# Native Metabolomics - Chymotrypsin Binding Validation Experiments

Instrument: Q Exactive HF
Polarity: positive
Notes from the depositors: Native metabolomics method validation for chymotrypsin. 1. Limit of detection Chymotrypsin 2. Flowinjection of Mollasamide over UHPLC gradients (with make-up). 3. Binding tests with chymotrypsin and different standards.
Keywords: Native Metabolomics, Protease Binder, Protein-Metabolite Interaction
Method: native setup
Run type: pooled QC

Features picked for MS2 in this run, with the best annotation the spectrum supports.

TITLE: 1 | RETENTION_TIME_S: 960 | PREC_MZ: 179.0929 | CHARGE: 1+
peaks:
{59.050, 2%}
{68.050, 7%} <C4H6N+>
{69.045, 2%}
{95.061, 33%} <C5H7N2+ (loss of C3H4N2O)>
{96.056, 2%}
{110.072, 4%}
{120.056, 5%} <C6H6N3+ (loss of C2H5NO)>
{137.082, 100%} <C6H9N4+ (loss of C2H2O)>
{161.082, 2%}
{161.097, 1%}
{179.093, 12%} <C8H11N4O+ (precursor)>
$$$$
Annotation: The ion is C8H11N4O+. Estimated probability 1.00.

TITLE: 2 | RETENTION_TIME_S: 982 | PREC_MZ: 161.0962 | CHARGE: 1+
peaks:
{65.010, 5%}
{68.050, 11%}
{72.081, 20%}
{91.055, 9%} <C7H7+ (loss of C4H6O)>
{93.037, 7%}
{93.045, 11%}
{96.045, 6%}
{105.070, 17%} <C8H9+ (loss of C3H4O)>
{111.031, 5%}
{111.056, 6%}
{119.086, 18%} <C9H11+ (loss of C2H2O)>
{119.968, 6%}
{120.056, 18%}
{121.064, 9%}
{133.065, 100%} <C9H9O+ (loss of C2H4)>
{133.101, 13%} <C10H13+ (loss of CO)>
{143.085, 5%} <C11H11+ (loss of H2O)>
{161.096, 58%} <C11H13O+ (precursor)>
$$$$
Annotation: The ion is C11H13O+. Estimated probability 1.00.
Possible structures for C11H14O2 [M+H-H2O]+ (probability): 3-(4-ethylphenyl)propanoic Acid, CCc1ccc(CCC(=O)O)cc1: 0.11 | Ethyl 3-phenylpropionate, CCOC(=O)CCc1ccccc1: 0.06 | not listed: 0.83

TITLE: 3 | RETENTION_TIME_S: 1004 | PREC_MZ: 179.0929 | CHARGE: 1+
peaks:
{59.050, 1%}
{68.050, 8%} <C4H6N+>
{69.045, 1%}
{95.061, 35%} <C5H7N2+ (loss of C3H4N2O)>
{96.056, 2%}
{110.072, 2%}
{120.056, 5%} <C6H6N3+ (loss of C2H5NO)>
{137.082, 100%} <C6H9N4+ (loss of C2H2O)>
{161.082, 4%}
{161.097, 1%}
{179.093, 11%} <C8H11N4O+ (precursor)>
$$$$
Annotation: The ion is C8H11N4O+. Estimated probability 1.00.

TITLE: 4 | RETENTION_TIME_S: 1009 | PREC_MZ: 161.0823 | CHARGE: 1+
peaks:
{54.035, 16%} <C3H4N+>
{66.035, 9%} <C4H4N+ (loss of C4H5N3)>
{67.030, 12%} <C3H3N2+ (loss of C5H6N2)>
{68.050, 51%} <C4H6N+ (loss of C4H3N3)>
{69.045, 11%} <C3H5N2+ (loss of C5H4N2)>
{79.030, 29%} <C4H3N2+ (loss of C4H6N2)>
{92.050, 11%} <C6H6N+ (loss of C2H3N3)>
{93.045, 78%} <C5H5N2+ (loss of C3H4N2)>
{94.040, 6%} <C4H4N3+ (loss of C4H5N)>
{95.061, 22%} <C5H7N2+ (loss of C3H2N2)>
{96.045, 27%}
{107.061, 6%} <C6H7N2+ (loss of C2H2N2)>
{108.056, 7%} <C5H6N3+ (loss of C3H3N)>
{111.056, 10%}
{119.061, 20%} <C7H7N2+ (loss of CH2N2)>
{119.086, 6%}
{120.056, 96%} <C6H6N3+ (loss of C2H3N)>
{121.064, 32%} <C6H7N3+•>
{133.065, 45%} <C7H7N3+•>
{134.072, 25%} <C7H8N3+ (loss of HCN)>
{136.051, 7%}
{161.083, 100%} <C8H9N4+ (precursor)>
$$$$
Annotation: The ion is C8H9N4+. Estimated probability 1.00.

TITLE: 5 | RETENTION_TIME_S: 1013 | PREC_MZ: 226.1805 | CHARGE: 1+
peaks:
{55.055, 30%} <C4H7+>
{57.071, 25%} <C4H9+>
{67.055, 33%} <C5H7+>
{69.071, 40%} <C5H9+>
{79.055, 21%} <C6H7+>
{81.071, 80%} <C6H9+>
{83.086, 78%} <C6H11+>
{93.071, 34%} <C7H9+>
{95.086, 66%} <C7H11+>
{97.065, 24%} <C6H9O+>
{97.102, 42%} <C7H13+>
{107.086, 50%} <C8H11+>
{109.102, 16%} <C8H13+>
{111.081, 20%} <C7H11O+>
{114.092, 17%} <C6H12NO+>
{121.102, 41%} <C9H13+>
{124.112, 19%} <C8H14N+>
{163.148, 55%} <C12H19+ (loss of CH5NO2)>
{173.133, 19%}
{180.175, 100%} <C12H22N+ (loss of CH2O2)>
{198.186, 16%}
{226.180, 95%} <C13H24NO2+ (precursor)>
$$$$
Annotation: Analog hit: FA 13:1;O2 | [M+H-H2O]+ | delta -0.9840 | +HN -O. Ion formula C13H24NO2+. Likely change: O replaced by NH (such as acid to amide). The formula is firmer than the structure.

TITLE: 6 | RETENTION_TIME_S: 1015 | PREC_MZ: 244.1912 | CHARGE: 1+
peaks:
{67.055, 15%} <C5H7+>
{69.070, 18%} <C5H9+>
{81.070, 37%} <C6H9+>
{83.086, 23%} <C6H11+>
{86.097, 27%} <C5H12N+>
{93.070, 16%} <C7H9+>
{95.086, 33%} <C7H11+>
{97.065, 17%} <C6H9O+>
{97.102, 18%} <C7H13+>
{107.086, 27%} <C8H11+>
{113.035, 29%}
{121.102, 23%} <C9H13+>
{131.000, 23%}
{163.112, 14%} <C11H15O+ (loss of C2H11NO2)>
{163.149, 36%} <C12H19+ (loss of CH7NO3)>
{174.990, 17%}
{180.175, 40%} <C12H22N+ (loss of CH2O2 + H2O)>
{191.107, 21%}
{209.117, 19%}
{209.154, 15%} <C13H21O2+ (loss of H2O + NH3)>
{226.180, 100%} <C13H24NO2+ (loss of H2O)>
{244.192, 14%} <C13H26NO3+ (precursor)>
$$$$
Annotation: The ion is C13H26NO3+. Estimated probability 0.98.

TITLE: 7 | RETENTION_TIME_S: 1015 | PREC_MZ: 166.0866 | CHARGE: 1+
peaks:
{67.055, 2%} <C5H7+ (loss of C4H5NO2)>
{74.024, 2%} <C2H4NO2+ (loss of C7H8)>
{80.950, 3%}
{81.070, 2%} <C6H9+ (loss of C3H3NO2)>
{93.070, 2%} <C7H9+ (loss of C2H3NO2)>
{95.086, 2%} <C7H11+ (loss of C2HNO2)>
{96.089, 2%}
{115.964, 5%}
{116.972, 2%}
{120.081, 40%} <C8H10N+ (loss of CH2O2)>
{121.089, 6%} <C8H11N+•>
{121.976, 3%}
{133.975, 2%}
{138.055, 3%} <C7H8NO2+ (loss of C2H4)>
{138.089, 3%}
{138.102, 3%}
{142.950, 2%}
{142.967, 3%}
{148.076, 35%} <C9H10NO+ (loss of H2O)>
{148.112, 2%}
{160.961, 3%}
{166.086, 100%} <C9H12NO2+ (precursor)>
$$$$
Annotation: Likely formula C9H11NO2 ([M+H]+, ion C9H12NO2+). Estimated probability 0.98.

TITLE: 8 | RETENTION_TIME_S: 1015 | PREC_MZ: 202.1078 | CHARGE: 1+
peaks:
{58.066, 11%} <C3H8N+>
{72.081, 12%} <C4H10N+>
{85.029, 13%} <C4H5O2+>
{86.097, 100%} <C5H12N+>
{97.008, 14%}
{100.112, 13%} <C6H14N+>
{102.092, 16%} <C5H12NO+>
{114.957, 12%}
{121.065, 18%} <C8H9O+ (loss of CH7NO3)>
{125.060, 27%} <C7H9O2+ (loss of C2H7NO2)>
{126.055, 16%} <C6H8NO2+ (loss of C3H8O2)>
{139.075, 18%} <C8H11O2+ (loss of CH5NO2)>
{142.086, 12%} <C7H12NO2+ (loss of C2H4O2)>
{142.159, 19%}
{148.018, 20%}
{148.977, 11%}
{149.060, 26%} <C9H9O2+ (loss of 2 H2O + NH3)>
{161.082, 31%} <C7H13O4+ (loss of C2H3N)>
{167.070, 12%} <C9H11O3+ (loss of H2O + NH3)>
{184.133, 18%}
{185.081, 21%} <C9H13O4+ (loss of NH3)>
{202.104, 38%}
$$$$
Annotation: The ion is C9H16NO4+. Estimated probability 1.00.

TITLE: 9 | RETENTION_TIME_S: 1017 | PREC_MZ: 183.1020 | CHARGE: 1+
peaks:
{55.055, 15%} <C4H7+>
{57.034, 14%} <C3H5O+>
{67.055, 38%} <C5H7+>
{69.071, 18%} <C5H9+>
{71.050, 27%} <C4H7O+>
{81.071, 68%} <C6H9+>
{91.055, 29%} <C7H7+ (loss of C3H8O3)>
{93.070, 30%} <C7H9+ (loss of C3H6O3)>
{95.050, 15%} <C6H7O+ (loss of C4H8O2)>
{95.086, 100%} <C7H11+ (loss of C3H4O3)>
{99.045, 41%} <C5H7O2+ (loss of C5H8O)>
{105.070, 20%} <C8H9+ (loss of C2H6O3)>
{109.065, 18%} <C7H9O+ (loss of C3H6O2)>
{109.102, 41%} <C8H13+ (loss of C2H2O3)>
{119.086, 62%} <C9H11+ (loss of CH2O2 + H2O)>
{123.081, 44%} <C8H11O+ (loss of C2H4O2)>
{123.117, 13%}
{137.096, 58%} <C9H13O+ (loss of CH2O2)>
{137.133, 18%}
{141.091, 16%} <C8H13O2+ (loss of C2H2O)>
{165.091, 32%} <C10H13O2+ (loss of H2O)>
{183.101, 36%} <C10H15O3+ (precursor)>
$$$$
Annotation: The ion is C10H15O3+. Estimated probability 1.00.

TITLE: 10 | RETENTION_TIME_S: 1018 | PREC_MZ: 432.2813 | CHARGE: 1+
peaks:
{74.097, 25%}
{86.097, 4%}
{87.045, 6%} <C4H7O2+>
{89.060, 100%} <C4H9O2+>
{102.974, 3%}
{115.852, 3%}
{131.990, 3%}
{133.086, 39%} <C6H13O3+>
{177.112, 6%} <C8H17O4+>
{224.244, 5%}
$$$$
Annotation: The ion is C18H42NO10+. Class: Organooxygen compounds. Estimated probability 1.00.

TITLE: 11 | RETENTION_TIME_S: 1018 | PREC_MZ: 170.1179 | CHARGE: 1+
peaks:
{55.055, 39%} <C4H7+>
{56.966, 19%}
{57.071, 16%} <C4H9+>
{67.055, 31%} <C5H7+>
{79.055, 38%} <C6H7+ (loss of C3H9NO2)>
{81.071, 21%} <C6H9+ (loss of C3H7NO2)>
{83.086, 74%} <C6H11+ (loss of C3H5NO2)>
{86.061, 19%} <C4H8NO+ (loss of C5H8O)>
{93.070, 25%} <C7H9+ (loss of C2H7NO2)>
{95.050, 16%} <C6H7O+ (loss of C3H9NO)>
{97.102, 100%} <C7H13+ (loss of C2H3NO2)>
{100.113, 14%} <C6H14N+ (loss of C3H2O2)>
{107.086, 92%} <C8H11+ (loss of CH5NO2)>
{109.102, 14%} <C8H13+ (loss of CH3NO2)>
{124.112, 45%} <C8H14N+ (loss of CH2O2)>
{125.096, 91%} <C8H13O+ (loss of CH3NO)>
{135.081, 46%} <C9H11O+ (loss of H2O + NH3)>
{142.123, 38%} <C8H16NO+ (loss of CO)>
{146.962, 13%}
{146.974, 20%}
{164.985, 46%}
{170.118, 74%} <C9H16NO2+ (precursor)>
$$$$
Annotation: The ion is C9H16NO2+. Estimated probability 1.00.
